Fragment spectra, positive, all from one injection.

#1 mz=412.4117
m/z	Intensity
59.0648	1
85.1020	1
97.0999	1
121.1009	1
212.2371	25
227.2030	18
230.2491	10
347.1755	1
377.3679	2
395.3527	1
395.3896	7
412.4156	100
Likely formula C26H53NO2 ([M+H]+, ion C26H54NO2+). Class: Fatty Acyls. (p = 0.98). Eluted at 5.6 min.
Candidates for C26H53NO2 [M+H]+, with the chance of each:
  CCCCCCCCCCCCNCCOC(=O)CCCCCCCCCCC (in silico), p=0.14
  none of these, p=0.86
Peaks:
  121.1009: C9H13+
  212.2371: C14H30N+
  230.2491: C14H32NO+
  395.3896: C26H51O2+
  412.4156: precursor

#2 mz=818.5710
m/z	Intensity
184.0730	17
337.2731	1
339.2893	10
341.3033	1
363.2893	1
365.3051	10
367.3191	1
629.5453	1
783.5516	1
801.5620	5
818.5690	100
The ion is best explained as C47H81NO8P+. Eluted at 5.8 min.
Peaks:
  184.0730: C5H15NO4P+
  337.2731: C21H37O3+
  339.2893: C21H39O3+
  341.3033: C21H41O3+
  363.2893: C23H39O3+
  365.3051: C23H41O3+
  367.3191: C23H43O3+
  801.5620: C47H80NO7P+•
  818.5690: precursor

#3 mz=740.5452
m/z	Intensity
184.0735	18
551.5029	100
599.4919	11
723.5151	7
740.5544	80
Lipid: PG 32:0 (C38H75O10P, [M+NH4]+). Eluted at 5.9 min.
Peaks:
  551.5029: C35H67O4+
  599.4919: C35H67O7+
  723.5151: C38H76O10P+

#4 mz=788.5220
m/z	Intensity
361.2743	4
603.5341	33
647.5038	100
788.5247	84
Level 3: PE 40:8 | C45H74NO8P | [M+H]+. Eluted at 5.9 min.
Peaks:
  603.5341: C39H71O4+
  647.5038: C43H67O4+
  788.5247: precursor

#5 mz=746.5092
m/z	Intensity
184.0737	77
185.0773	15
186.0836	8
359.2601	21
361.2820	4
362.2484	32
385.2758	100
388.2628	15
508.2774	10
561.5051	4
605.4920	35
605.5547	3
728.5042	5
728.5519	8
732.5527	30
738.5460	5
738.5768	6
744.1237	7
Composition C43H73NO7P+; not identified further. Class: Glycerophospholipids. (p = 0.97). Eluted at 5.9 min.
Peaks:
  184.0737: C5H15NO4P+
  362.2484: C25H32NO+
  605.4920: C41H65O3+
  728.5042: C43H71NO6P+

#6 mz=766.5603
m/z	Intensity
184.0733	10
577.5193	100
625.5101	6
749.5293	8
Likely formula C40H77O10P ([M+NH4]+, ion C40H81NO10P+). Class: Glycerophospholipids. (p = 0.94). Eluted at 5.9 min.
Peaks:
  184.0733: C5H15NO4P+
  577.5193: C37H69O4+
  749.5293: C40H78O10P+

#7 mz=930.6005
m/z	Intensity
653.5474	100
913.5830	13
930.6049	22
Likely formula C49H85O13P ([M+NH4]+, ion C49H89NO13P+). Class: Glycerophospholipids. (p = 1.00). Eluted at 6.1 min.
Peaks:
  913.5830: C49H86O13P+
  930.6049: precursor

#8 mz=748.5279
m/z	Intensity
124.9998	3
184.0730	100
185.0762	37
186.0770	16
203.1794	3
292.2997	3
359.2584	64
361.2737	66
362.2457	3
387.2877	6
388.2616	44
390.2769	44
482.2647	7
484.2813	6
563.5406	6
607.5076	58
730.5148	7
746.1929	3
Composition C43H75NO7P+; not identified further. Class: Glycerophospholipids. (p = 1.00). Eluted at 6.3 min.
Peaks:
  184.0730: C5H15NO4P+
  359.2584: C23H35O3+
  361.2737: C23H37O3+
  387.2877: C25H39O3+
  482.2647: C25H41NO6P+
  484.2813: C25H43NO6P+
  563.5406: C37H71O3+
  607.5076: C41H67O3+
  730.5148: C43H73NO6P+

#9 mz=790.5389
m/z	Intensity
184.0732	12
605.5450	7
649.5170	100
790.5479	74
The ion is best explained as C45H77NO8P+. Eluted at 6.3 min.
Peaks:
  184.0732: C5H15NO4P+

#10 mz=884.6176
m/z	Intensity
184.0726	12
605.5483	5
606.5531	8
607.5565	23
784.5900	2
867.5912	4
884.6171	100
Fragments are those of a phosphatidylcholine. Mass fits PC 44:9, C52H86NO8P, as [M+H]+. Eluted at 6.3 min.
Peaks:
  184.0726: C5H15NO4P+
  605.5483: C39H73O4+
  867.5912: C52H84O8P+
  884.6171: precursor

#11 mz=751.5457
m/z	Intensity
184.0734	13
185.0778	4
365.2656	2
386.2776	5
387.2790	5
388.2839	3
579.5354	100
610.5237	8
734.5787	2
Composition C40H80O10P+; not identified further. Class: Glycerophospholipids. (p = 1.00). Eluted at 6.4 min.
Peaks:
  184.0734: C9H12O4+•
  579.5354: C37H71O4+

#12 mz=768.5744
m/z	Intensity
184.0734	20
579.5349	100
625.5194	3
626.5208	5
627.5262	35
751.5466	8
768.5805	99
Composition C40H83NO10P+; not identified further. Class: Glycerophospholipids. (p = 0.99). Eluted at 6.4 min.
Peaks:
  184.0734: C5H15NO4P+
  579.5349: C37H71O4+
  751.5466: C40H80O10P+
  768.5805: precursor

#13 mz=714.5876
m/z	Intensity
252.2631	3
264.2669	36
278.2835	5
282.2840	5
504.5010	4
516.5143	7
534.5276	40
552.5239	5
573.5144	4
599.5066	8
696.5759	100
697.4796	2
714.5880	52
Head-group and chain ions give hexosylceramide: HexCer 18:1;O2/17:0, C41H79NO8, [M+H]+. Double-bond positions are not determined. Eluted at 6.5 min.
Peaks:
  264.2669: C18H34N+
  278.2835: C19H36N+
  516.5143: C35H66NO+
  534.5276: C35H68NO2+
  599.5066: C39H67O4+
  696.5759: C41H78NO7+
  714.5880: precursor

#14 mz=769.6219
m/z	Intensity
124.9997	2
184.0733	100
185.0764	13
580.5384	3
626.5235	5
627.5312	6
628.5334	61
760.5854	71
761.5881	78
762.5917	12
Precursor ion composition C44H86N2O6P+; no structure assigned. Eluted at 6.6 min.
Peaks:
  184.0733: C5H15NO4P+
  626.5235: C37H73NO4P+

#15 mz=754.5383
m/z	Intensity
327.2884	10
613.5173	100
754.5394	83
Fragments are those of a phosphatidylethanolamine. Mass fits PE 37:4, C42H76NO8P, as [M+H]+. Eluted at 6.7 min.
Peaks:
  327.2884: C20H39O3+
  613.5173: C40H69O4+
  754.5394: precursor

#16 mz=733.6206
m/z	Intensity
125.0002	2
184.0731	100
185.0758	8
[M+H]+ of SM 36:0;O2, C41H85N2O6P. (p = 1.00). Eluted at 6.7 min.
Peaks:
  184.0731: C5H15NO4P+

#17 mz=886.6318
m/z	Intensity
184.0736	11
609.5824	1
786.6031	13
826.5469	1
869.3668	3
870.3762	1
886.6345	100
Fragments are those of a phosphatidylcholine. Mass fits PC 44:8, C52H88NO8P, as [M+H]+. Eluted at 6.7 min.
Peaks:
  184.0736: C5H15NO4P+
  609.5824: C39H77O4+
  886.6345: precursor

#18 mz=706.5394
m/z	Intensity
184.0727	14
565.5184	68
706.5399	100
Composition C38H77NO8P+; not identified further. Class: Glycerophospholipids. (p = 0.98). Eluted at 6.8 min.
Peaks:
  184.0727: C5H15NO4P+
  565.5184: C36H69O4+
  706.5399: precursor

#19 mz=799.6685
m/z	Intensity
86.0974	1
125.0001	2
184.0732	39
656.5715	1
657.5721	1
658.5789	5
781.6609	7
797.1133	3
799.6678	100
Fragments are those of a sphingomyelin. Mass fits SM 41:2;O2, C46H91N2O6P, as [M+H]+. Eluted at 7.3 min.
Peaks:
  125.0001: C2H6O4P+
  184.0732: C5H15NO4P+
  781.6609: C46H90N2O5P+
  799.6678: precursor

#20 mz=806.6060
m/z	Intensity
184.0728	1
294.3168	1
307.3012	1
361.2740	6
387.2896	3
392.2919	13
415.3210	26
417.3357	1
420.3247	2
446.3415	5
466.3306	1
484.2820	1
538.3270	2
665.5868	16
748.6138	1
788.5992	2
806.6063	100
Likely formula C47H84NO7P ([M+H]+, ion C47H85NO7P+). Class: Glycerophospholipids. (p = 0.98). Eluted at 7.7 min.
Peaks:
  361.2740: C23H37O3+
  387.2896: C25H39O3+
  415.3210: C27H43O3+
  446.3415: C24H49NO4P+
  538.3270: C29H49NO6P+
  665.5868: C45H77O3+
  788.5992: C47H83NO6P+
  806.6063: precursor

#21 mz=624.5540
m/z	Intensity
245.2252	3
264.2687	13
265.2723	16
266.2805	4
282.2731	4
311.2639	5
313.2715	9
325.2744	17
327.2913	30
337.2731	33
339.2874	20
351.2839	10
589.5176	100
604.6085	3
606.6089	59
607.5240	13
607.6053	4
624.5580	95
Composition C38H74NO5+; not identified further. Class: Glycerolipids. (p = 1.00). Eluted at 7.8 min.
Peaks:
  264.2687: C18H34N+
  313.2715: C19H37O3+
  325.2744: C20H37O3+
  337.2731: C21H37O3+
  339.2874: C21H39O3+
  589.5176: C38H69O4+
  624.5580: precursor

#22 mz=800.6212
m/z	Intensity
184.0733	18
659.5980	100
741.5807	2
Composition C45H87NO8P+; not identified further. Class: Glycerophospholipids. (p = 1.00). Eluted at 7.9 min.
Peaks:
  184.0733: C5H15NO4P+
  659.5980: C43H79O4+

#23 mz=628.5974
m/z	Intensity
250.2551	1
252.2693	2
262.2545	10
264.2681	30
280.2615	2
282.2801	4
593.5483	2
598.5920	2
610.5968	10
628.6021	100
Likely formula C42H79NO3 ([M+H-H2O]+, ion C42H78NO2+). Class: Sphingolipids. (p = 0.99). Eluted at 8.1 min.
Peaks:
  252.2693: C17H34N+
  262.2545: C18H32N+
  264.2681: C18H34N+
  280.2615: C18H34NO+
  282.2801: C18H36NO+
  598.5920: C41H76NO+
  628.6021: precursor

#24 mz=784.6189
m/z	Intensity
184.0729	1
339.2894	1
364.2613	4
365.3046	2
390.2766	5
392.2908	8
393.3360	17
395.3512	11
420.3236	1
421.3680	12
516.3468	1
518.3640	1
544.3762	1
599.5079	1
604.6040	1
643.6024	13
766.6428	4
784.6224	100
Composition C45H87NO7P+; not identified further. Class: Glycerophospholipids. (p = 0.99). Eluted at 8.2 min.
Peaks:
  184.0729: C5H15NO4P+
  339.2894: C21H39O3+
  365.3046: C23H41O3+
  392.2908: C20H43NO4P+
  393.3360: C25H45O3+
  395.3512: C25H47O3+
  421.3680: C27H49O3+
  516.3468: C27H51NO6P+
  544.3762: C29H55NO6P+
  604.6040: C40H78NO2+
  643.6024: C43H79O3+
  784.6224: precursor

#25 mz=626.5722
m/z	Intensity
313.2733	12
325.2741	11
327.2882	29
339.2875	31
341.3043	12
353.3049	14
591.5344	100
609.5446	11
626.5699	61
[M+NH4]+ of DG 35:1, C38H72O5 (rule-based lipid annotation). Eluted at 8.2 min.
Peaks:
  313.2733: C19H37O3+
  325.2741: C20H37O3+
  327.2882: C20H39O3+
  339.2875: C21H39O3+
  341.3043: C21H41O3+
  353.3049: C22H41O3+
  591.5344: C38H71O4+
  609.5446: C38H73O5+
  626.5699: precursor

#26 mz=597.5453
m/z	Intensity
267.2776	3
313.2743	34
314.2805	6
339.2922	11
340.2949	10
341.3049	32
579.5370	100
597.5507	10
Likely formula C37H72O5 ([M+H]+, ion C37H73O5+). Class: Glycerolipids. (p = 0.98). Eluted at 8.4 min.
Peaks:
  313.2743: C19H37O3+
  341.3049: C21H41O3+
  579.5370: C37H71O4+
  597.5507: precursor

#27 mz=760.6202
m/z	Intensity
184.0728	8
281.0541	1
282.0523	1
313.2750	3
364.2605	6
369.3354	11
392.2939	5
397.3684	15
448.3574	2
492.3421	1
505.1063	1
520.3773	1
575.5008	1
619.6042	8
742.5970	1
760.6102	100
Composition C43H87NO7P+; not identified further. Class: Glycerophospholipids. (p = 0.93). Eluted at 8.5 min.
Peaks:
  184.0728: C5H15NO4P+
  313.2750: C19H37O3+
  369.3354: C23H45O3+
  397.3684: C25H49O3+
  448.3574: C24H51NO4P+
  492.3421: C25H51NO6P+
  520.3773: C27H55NO6P+
  619.6042: C41H79O3+

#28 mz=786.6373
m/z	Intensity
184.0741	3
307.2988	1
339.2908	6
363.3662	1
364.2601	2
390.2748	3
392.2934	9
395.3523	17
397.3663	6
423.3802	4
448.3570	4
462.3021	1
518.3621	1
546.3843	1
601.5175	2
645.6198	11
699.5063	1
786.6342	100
Composition C45H89NO7P+; not identified further. Class: Glycerophospholipids. (p = 1.00). Eluted at 8.6 min.
Peaks:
  184.0741: C5H15NO4P+
  307.2988: C21H39O+
  339.2908: C21H39O3+
  364.2601: C18H39NO4P+
  390.2748: C20H41NO4P+
  395.3523: C25H47O3+
  397.3663: C25H49O3+
  423.3802: C27H51O3+
  448.3570: C24H51NO4P+
  518.3621: C27H53NO6P+
  645.6198: C43H81O3+
  786.6342: precursor

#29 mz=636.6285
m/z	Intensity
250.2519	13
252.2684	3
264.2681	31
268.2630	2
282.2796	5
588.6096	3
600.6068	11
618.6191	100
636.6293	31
Fragments are those of a ceramide. Mass fits Cer 41:1;O2, C41H81NO3, as [M+H]+. Eluted at 8.7 min.
Peaks:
  250.2519: C17H32N+
  264.2681: C18H34N+
  282.2796: C18H36NO+
  600.6068: C41H78NO+
  618.6191: C41H80NO2+
  636.6293: precursor

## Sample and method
Organism or sample type: Mus musculus
Study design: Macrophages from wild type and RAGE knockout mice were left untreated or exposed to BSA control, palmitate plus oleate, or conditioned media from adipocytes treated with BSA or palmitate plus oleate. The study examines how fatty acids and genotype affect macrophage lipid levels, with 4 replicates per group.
Genotype: wild type
Material: macrophages
Treatment: BSA (control)
Method: QTOF positive mode
Dataset: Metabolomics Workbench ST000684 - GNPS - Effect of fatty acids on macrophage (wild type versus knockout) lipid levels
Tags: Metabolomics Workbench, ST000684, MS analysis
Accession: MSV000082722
